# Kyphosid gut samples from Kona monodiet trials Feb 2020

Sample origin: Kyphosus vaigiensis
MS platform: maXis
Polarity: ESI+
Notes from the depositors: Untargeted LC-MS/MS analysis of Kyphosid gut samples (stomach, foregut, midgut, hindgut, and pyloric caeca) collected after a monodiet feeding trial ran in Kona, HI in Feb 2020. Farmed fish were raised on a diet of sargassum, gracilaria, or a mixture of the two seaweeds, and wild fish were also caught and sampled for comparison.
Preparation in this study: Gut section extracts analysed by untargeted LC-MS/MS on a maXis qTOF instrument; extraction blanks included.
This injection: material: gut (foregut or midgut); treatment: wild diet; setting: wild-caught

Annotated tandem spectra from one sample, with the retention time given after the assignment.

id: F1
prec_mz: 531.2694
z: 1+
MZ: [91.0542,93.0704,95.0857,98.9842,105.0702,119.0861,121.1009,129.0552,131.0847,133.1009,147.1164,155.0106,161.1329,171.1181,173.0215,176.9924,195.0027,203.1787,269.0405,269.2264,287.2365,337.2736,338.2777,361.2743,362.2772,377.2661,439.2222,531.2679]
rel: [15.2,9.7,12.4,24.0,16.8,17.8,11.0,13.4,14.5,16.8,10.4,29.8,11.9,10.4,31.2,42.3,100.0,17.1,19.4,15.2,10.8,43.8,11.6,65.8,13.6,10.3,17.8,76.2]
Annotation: Ion formula C24H45NaO9P+; adduct and structure open. This ion alone may not settle the call. Eluted at 7.1 min.
Fragment ions: 91.0542 = C7H7+; 93.0704 = C7H9+; 95.0857 = C7H11+; 105.0702 = C8H9+; 119.0861 = C9H11+; 121.1009 = C9H13+; 129.0552 = C6H9O3+; 131.0847 = C10H11+; 133.1009 = C10H13+; 147.1164 = C11H15+; 161.1329 = C12H17+; 176.9924 = C3H7NaO5P+; 195.0027 = C3H9NaO6P+; 203.1787 = C15H23+; 269.0405 = C6H15NaO8P+; 269.2264 = C20H29+; 287.2365 = C20H31O+; 337.2736 = C21H37O3+; 361.2743 = C23H37O3+; 377.2661 = C21H38NaO4+; 439.2222 = C21H37NaO6P+; 531.2679 = precursor

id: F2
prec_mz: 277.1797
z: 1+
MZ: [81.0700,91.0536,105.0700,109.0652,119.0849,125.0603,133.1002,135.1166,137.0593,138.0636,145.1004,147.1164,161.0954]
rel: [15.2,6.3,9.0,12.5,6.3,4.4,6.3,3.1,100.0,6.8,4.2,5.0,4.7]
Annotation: Ion formula C17H25O3+; adduct and structure open. Eluted at 6.4 min.
Fragment ions: 81.0700 = C6H9+; 91.0536 = C7H7+; 105.0700 = C8H9+; 109.0652 = C7H9O+; 119.0849 = C9H11+; 125.0603 = C7H9O2+; 137.0593 = C8H9O2+; 145.1004 = C11H13+; 147.1164 = C11H15+; 161.0954 = C11H13O+

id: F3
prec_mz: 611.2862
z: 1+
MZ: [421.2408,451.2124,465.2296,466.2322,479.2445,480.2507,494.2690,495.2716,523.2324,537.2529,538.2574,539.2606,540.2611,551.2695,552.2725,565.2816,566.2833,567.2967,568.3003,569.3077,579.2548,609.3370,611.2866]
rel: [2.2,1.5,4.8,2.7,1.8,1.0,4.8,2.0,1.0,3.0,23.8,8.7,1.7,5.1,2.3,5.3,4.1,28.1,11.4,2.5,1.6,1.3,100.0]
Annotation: Ion C35H39N4O6+, likely [M+H]+ of C35H38N4O6; structure open. Eluted at 7.0 min.
Fragment ions: 465.2296 = C29H29N4O2+; 466.2322 = C26H32N3O5+; 479.2445 = C30H31N4O2+; 494.2690 = C33H36NO3+; 537.2529 = C34H35NO5+•; 565.2816 = C34H37N4O4+; 567.2967 = C34H39N4O4+; 611.2866 = precursor

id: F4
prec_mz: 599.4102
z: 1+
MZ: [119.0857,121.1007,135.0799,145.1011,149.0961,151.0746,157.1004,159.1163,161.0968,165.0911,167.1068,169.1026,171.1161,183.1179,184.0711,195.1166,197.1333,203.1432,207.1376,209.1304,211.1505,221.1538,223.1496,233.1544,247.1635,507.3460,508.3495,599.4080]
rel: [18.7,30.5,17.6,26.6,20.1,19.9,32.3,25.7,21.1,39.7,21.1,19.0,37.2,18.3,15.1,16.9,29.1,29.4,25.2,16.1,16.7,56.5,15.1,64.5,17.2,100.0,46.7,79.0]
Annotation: Ion formula C40H55O4+; adduct and structure open. Eluted at 6.1 min.
Fragment ions: 119.0857 = C9H11+; 121.1007 = C9H13+; 135.0799 = C9H11O+; 145.1011 = C11H13+; 149.0961 = C10H13O+; 151.0746 = C9H11O2+; 157.1004 = C12H13+; 159.1163 = C12H15+; 161.0968 = C11H13O+; 165.0911 = C10H13O2+; 167.1068 = C10H15O2+; 171.1161 = C13H15+; 195.1166 = C15H15+; 197.1333 = C15H17+; 203.1432 = C14H19O+; 207.1376 = C13H19O2+; 221.1538 = C14H21O2+; 233.1544 = C15H21O2+; 507.3460 = C33H47O4+; 599.4080 = precursor

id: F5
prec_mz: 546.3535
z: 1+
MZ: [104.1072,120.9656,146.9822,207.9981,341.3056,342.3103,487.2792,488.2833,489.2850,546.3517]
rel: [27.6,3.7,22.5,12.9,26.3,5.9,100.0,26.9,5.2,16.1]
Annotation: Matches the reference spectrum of LPC 18:0: C26H54NO7P, ion [M+Na]+. Branching and the place of the chain on the backbone are not determined. Eluted at 7.2 min.
Fragment ions: 104.1072 = C5H14NO+; 146.9822 = C2H5NaO4P+; 341.3056 = C21H41O3+; 487.2792 = C23H45NaO7P+; 546.3517 = precursor

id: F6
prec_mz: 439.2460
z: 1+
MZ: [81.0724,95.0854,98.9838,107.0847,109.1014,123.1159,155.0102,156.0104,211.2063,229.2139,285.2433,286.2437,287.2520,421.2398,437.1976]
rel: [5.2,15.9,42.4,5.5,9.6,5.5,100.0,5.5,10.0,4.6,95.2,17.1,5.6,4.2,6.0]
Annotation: Ion formula C20H40O8P+; adduct and structure open. Eluted at 6.6 min.
Fragment ions: 95.0854 = C7H11+; 98.9838 = H4O4P+; 107.0847 = C8H11+; 109.1014 = C8H13+; 155.0102 = C3H8O5P+; 211.2063 = C14H27O+; 285.2433 = C17H33O3+

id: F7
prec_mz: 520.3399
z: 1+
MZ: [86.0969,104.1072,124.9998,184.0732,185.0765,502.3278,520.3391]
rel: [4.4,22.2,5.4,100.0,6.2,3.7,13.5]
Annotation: LPC 18:2, C26H50NO7P, [M+H]+; lysophosphatidylcholine by its class-specific fragments. Double-bond position and branching are not determined. Eluted at 6.4 min.
Fragment ions: 86.0969 = C5H12N+; 104.1072 = C5H14NO+; 124.9998 = C2H6O4P+; 184.0732 = C5H15NO4P+; 520.3391 = precursor

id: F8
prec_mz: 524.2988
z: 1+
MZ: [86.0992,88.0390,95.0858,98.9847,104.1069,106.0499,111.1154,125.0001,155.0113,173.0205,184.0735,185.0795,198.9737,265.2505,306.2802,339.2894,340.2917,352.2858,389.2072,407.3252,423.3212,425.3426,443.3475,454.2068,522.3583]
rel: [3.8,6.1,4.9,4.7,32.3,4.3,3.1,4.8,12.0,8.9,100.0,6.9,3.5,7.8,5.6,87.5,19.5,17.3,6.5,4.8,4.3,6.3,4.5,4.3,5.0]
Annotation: [M+H]+ of LPS 18:1, C24H46NO9P. Eluted at 7.0 min.
Fragment ions: 88.0390 = C3H6NO2+; 95.0858 = C7H11+; 98.9847 = H4O4P+; 104.1069 = C5H14NO+; 106.0499 = C3H8NO3+; 125.0001 = C2H6O4P+; 155.0113 = C3H8O5P+; 173.0205 = C3H10O6P+; 184.0735 = C5H15NO4P+; 306.2802 = C20H36NO+; 339.2894 = C21H39O3+; 352.2858 = C21H38NO3+

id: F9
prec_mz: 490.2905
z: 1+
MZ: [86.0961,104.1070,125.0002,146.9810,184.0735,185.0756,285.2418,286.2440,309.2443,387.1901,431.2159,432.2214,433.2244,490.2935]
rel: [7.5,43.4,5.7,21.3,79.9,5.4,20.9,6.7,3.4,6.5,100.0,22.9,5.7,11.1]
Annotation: C22H46NO7P, [M+Na]+: LPC 14:0 or an isomer (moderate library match). Eluted at 6.1 min.
Fragment ions: 86.0961 = C5H12N+; 104.1070 = C5H14NO+; 146.9810 = C2H5NaO4P+; 285.2418 = C17H33O3+; 387.1901 = C17H33NaO6P+; 431.2159 = C19H37NaO7P+; 490.2935 = precursor

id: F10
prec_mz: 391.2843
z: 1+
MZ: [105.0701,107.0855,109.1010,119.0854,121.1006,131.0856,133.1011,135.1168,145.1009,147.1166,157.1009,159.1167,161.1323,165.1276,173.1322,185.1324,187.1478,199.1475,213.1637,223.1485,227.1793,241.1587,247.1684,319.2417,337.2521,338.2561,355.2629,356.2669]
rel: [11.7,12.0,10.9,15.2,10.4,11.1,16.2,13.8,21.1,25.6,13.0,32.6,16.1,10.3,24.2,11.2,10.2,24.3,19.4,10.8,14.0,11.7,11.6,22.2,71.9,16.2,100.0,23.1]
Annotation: Ion C24H39O4+, likely [M+H]+ of C24H38O4; structure open. Eluted at 6.0 min.
Possible structures for C24H38O4 [M+H]+ (probability): 0.06 3beta,6beta-Dihydroxychol-4-en-24-oic Acid, CC(CCC(=O)O)C1CCC2C3CC(O)C4=CC(O)CCC4(C)C3CCC12C; 0.06 3beta,7beta-Dihydroxychol-5-en-24-oic Acid, CC(CCC(=O)O)C1CCC2C3C(O)C=C4CC(O)CCC4(C)C3CCC12C; 0.88 not listed
Fragment ions: 105.0701 = C8H9+; 107.0855 = C8H11+; 109.1010 = C8H13+; 119.0854 = C9H11+; 121.1006 = C9H13+; 131.0856 = C10H11+; 133.1011 = C10H13+; 135.1168 = C10H15+; 145.1009 = C11H13+; 147.1166 = C11H15+; 157.1009 = C12H13+; 159.1167 = C12H15+; 161.1323 = C12H17+; 165.1276 = C11H17O+; 173.1322 = C13H17+; 185.1324 = C14H17+; 187.1478 = C14H19+; 199.1475 = C15H19+; 213.1637 = C16H21+; 227.1793 = C17H23+; 247.1684 = C16H23O2+; 319.2417 = C24H31+; 337.2521 = C24H33O+; 355.2629 = C24H35O2+

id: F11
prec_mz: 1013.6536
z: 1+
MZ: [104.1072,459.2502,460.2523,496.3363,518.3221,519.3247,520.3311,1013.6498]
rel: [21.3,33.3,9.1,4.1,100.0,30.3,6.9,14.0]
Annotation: Ion formula C48H100N2NaO14P2+; adduct and structure open. Likely class: Glycerophospholipids. Eluted at 6.6 min.
Fragment ions: 104.1072 = C5H14NO+; 518.3221 = C24H50NNaO7P+; 1013.6498 = precursor

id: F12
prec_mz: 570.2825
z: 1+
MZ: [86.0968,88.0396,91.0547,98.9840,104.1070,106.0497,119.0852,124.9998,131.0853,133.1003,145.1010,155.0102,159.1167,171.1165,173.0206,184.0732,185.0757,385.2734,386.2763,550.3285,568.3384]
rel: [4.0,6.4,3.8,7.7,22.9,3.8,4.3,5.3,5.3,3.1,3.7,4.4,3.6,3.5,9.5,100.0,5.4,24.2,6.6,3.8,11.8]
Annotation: Ion C28H45NO9P+, likely [M+H]+ of C28H44NO9P; structure open. Eluted at 6.5 min.
Fragment ions: 86.0968 = C5H12N+; 88.0396 = C3H6NO2+; 98.9840 = H4O4P+; 104.1070 = C5H14NO+; 119.0852 = C9H11+; 124.9998 = C2H6O4P+; 131.0853 = C10H11+; 155.0102 = C3H8O5P+; 173.0206 = C3H10O6P+; 184.0732 = C5H15NO4P+; 385.2734 = C25H37O3+

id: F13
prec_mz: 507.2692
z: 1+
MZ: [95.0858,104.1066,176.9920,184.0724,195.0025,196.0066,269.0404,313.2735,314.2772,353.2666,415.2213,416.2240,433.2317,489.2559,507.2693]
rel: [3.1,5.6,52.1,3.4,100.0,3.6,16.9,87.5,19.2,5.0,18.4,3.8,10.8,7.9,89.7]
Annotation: [M+Na]+ of LPG 16:0, C22H45O9P. Eluted at 7.4 min.
Fragment ions: 176.9920 = C3H7NaO5P+; 195.0025 = C3H9NaO6P+; 269.0404 = C6H15NaO8P+; 313.2735 = C19H37O3+; 353.2666 = C19H38NaO4+; 415.2213 = C19H37NaO6P+; 433.2317 = C19H39NaO7P+; 507.2693 = precursor

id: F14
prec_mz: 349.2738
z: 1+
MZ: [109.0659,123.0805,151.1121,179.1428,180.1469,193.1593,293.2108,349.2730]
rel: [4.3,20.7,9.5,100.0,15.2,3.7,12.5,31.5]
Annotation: Ion C22H37O3+, likely [M+H]+ of C22H36O3; structure open. Eluted at 7.4 min.
Possible structures for C22H36O3 [M+H]+ (probability): 0.50 12,15-Epoxy-13,14-dimethyleicosa-10,12,14-trienoic acid, CCCCCc1oc(C=CCCCCCCCCC(=O)O)c(C)c1C; 0.04 10-(4-octylfuran-3-yl)dec-8-enoic acid, CCCCCCCCc1cocc1CC=CCCCCCCC(=O)O; 0.46 not listed
Fragment ions: 123.0805 = C8H11O+; 151.1121 = C10H15O+; 179.1428 = C12H19O+; 293.2108 = C18H29O3+; 349.2730 = precursor

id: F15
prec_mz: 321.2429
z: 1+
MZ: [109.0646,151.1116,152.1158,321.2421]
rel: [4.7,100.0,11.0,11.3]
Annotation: Ion formula C20H33O3+; adduct and structure open. Eluted at 6.8 min.
Fragment ions: 109.0646 = C7H9O+; 151.1116 = C10H15O+; 321.2421 = precursor

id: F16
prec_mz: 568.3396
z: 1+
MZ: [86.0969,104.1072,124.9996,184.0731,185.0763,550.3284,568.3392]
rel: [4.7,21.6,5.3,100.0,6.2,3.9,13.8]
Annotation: lysophosphatidylcholine; LPC 22:6; C30H50NO7P; [M+H]+. Eluted at 6.4 min.
Fragment ions: 86.0969 = C5H12N+; 104.1072 = C5H14NO+; 124.9996 = C2H6O4P+; 184.0731 = C5H15NO4P+; 568.3392 = precursor

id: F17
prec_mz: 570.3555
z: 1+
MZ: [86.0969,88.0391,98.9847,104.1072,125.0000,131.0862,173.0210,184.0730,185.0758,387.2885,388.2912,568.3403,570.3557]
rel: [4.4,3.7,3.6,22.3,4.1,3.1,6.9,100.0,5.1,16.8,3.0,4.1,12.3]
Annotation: Fragments are those of a lysophosphatidylcholine. Mass fits LPC 22:5, C30H52NO7P, as [M+H]+. Eluted at 6.7 min.
Fragment ions: 86.0969 = C5H12N+; 104.1072 = C5H14NO+; 125.0000 = C2H6O4P+; 173.0210 = C3H10O6P+; 184.0730 = C5H15NO4P+; 387.2885 = C25H39O3+; 570.3557 = precursor

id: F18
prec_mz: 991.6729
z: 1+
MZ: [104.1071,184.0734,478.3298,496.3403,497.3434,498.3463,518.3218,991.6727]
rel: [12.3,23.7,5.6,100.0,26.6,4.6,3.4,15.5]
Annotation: Ion formula C48H101N2O14P2+; adduct and structure open. Likely class: Glycerophospholipids. Eluted at 6.6 min.
Fragment ions: 104.1071 = C5H14NO+; 184.0734 = C5H15NO4P+; 478.3298 = C24H49NO6P+; 496.3403 = C24H51NO7P+; 991.6727 = precursor

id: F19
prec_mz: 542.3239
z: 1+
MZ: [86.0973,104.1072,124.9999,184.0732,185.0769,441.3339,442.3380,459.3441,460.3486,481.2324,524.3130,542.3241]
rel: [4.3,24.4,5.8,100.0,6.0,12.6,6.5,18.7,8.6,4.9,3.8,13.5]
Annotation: Level 3: LPC 20:5 | C28H48NO7P | [M+H]+. Eluted at 6.2 min.
Fragment ions: 86.0973 = C5H12N+; 104.1072 = C5H14NO+; 124.9999 = C2H6O4P+; 184.0732 = C5H15NO4P+; 542.3241 = precursor
